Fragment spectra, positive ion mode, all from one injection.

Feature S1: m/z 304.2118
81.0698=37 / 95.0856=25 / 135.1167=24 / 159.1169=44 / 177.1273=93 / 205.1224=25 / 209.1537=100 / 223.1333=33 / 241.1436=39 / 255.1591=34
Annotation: Fragment formulas: 209.1537 C13H21O2+, 177.1273 C12H17O+. Likely formula C15H26O5 ([M+NH4]+, ion C15H30NO5+). Confidence 0.98. It comes off at 3.6 min.

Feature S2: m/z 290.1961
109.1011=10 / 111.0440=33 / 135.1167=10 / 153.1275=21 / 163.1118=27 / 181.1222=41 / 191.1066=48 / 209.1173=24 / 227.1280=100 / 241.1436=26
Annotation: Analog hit: 4-Oxododecanedioic acid | O=C(O)CCCCCCCC(=O)CCC(=O)O | [M+NH4]+ | delta +28.0313 | +C2H4. (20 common, 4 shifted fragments) Likely C14H24O5, observed as [M+NH4]+. The formula is firmer than the structure. It comes off at 3.5 min.

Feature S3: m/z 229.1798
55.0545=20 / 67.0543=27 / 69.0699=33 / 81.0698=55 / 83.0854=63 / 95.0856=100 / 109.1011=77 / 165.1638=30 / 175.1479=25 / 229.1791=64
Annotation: Fragment formulas: 109.1011 C8H13+, 95.0856 C7H11+. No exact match. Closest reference: Dodecanedioic acid, O=C(O)CCCCCCCCCCC(=O)O ([M+H-H2O]+ 213.1485), shifted by +16.0313 (+CH4). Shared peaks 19, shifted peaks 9. That gives C13H25O3+. The link is tentative. It comes off at 3.6 min.

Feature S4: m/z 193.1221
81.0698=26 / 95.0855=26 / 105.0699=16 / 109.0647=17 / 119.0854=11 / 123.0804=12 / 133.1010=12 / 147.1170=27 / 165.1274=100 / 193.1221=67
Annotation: Ion formula C12H17O2+; adduct and structure open. Confidence 1.00. It comes off at 3.4 min.

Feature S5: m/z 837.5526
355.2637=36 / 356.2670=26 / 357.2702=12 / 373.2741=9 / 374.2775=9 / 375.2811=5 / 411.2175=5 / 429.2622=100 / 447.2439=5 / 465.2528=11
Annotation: Unassigned. It comes off at 3.4 min.

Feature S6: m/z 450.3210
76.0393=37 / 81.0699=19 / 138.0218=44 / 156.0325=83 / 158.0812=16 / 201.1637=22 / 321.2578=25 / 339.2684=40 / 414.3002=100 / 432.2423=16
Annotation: [M+H]+ of C26H43NO5: Glycoursodeoxycholic acid, CC(CCC(=O)NCC(=O)O)C1CCC2C3C(O)CC4CC(O)CCC4(C)C3CCC12C, or an isomer much like it. Likely class: Steroids and steroid derivatives. Confidence 1.00. It comes off at 3.5 min.
Ranked candidates for C26H43NO5 [M+H]+: Glycoursodeoxycholic acid, CC(CCC(=O)NCC(=O)O)C1CCC2C3C(O)CC4CC(O)CCC4(C)C3CCC12C: 26%; glycodeoxycholic acid, CC(CCC(=O)NCC(=O)O)C1CCC2C3CCC4CC(O)CCC4(C)C3CC(O)C12C: 5%; Glycohyodeoxycholic acid, CC(CCC(=O)NCC(=O)O)C1CCC2C3CC(O)C4CC(O)CCC4(C)C3CCC12C: 4%; none of these: 65%

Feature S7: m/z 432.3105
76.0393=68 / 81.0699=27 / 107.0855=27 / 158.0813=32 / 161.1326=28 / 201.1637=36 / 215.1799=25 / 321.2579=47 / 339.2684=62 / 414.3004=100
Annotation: Level 2: Glycoursodeoxycholic acid | C26H43NO5 | [M+H-H2O]+ | CC(CCC(=O)NCC(=O)O)C1CCC2C3C(O)CC4CC(O)CCC4(C)C3CCC12C. It comes off at 3.5 min.

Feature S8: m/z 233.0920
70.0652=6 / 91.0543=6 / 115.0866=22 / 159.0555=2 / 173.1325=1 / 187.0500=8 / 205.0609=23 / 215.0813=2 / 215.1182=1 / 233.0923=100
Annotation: [M+H]+ of C12H12N2O3: nalidixic acid, CCn1cc(C(=O)O)c(=O)c2ccc(C)nc21, or an isomer much like it. Likely class: Diazanaphthalenes. Confidence 0.95. It comes off at 3.5 min.
Ranked candidates for C12H12N2O3 [M+H]+: nalidixic acid, CCn1cc(C(=O)O)c(=O)c2ccc(C)nc21: 43%; 1-ethyl-7-methyl-4-oxo-1,8-naphthyridine-2-carboxylic acid, CCn1c(C(=O)O)cc(=O)c2ccc(C)nc21: 6%; none of these: 51%

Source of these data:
Source given for the study: community of bacterial strains
Acquired on: Q Exactive Plus
Sample metadata: extract: ethyl acetate; material: bacterial culture ethyl acetate extract; medium: marine broth; setting: sponge outer cup; method: Q Exactive Plus, C18, positive mode
Dataset: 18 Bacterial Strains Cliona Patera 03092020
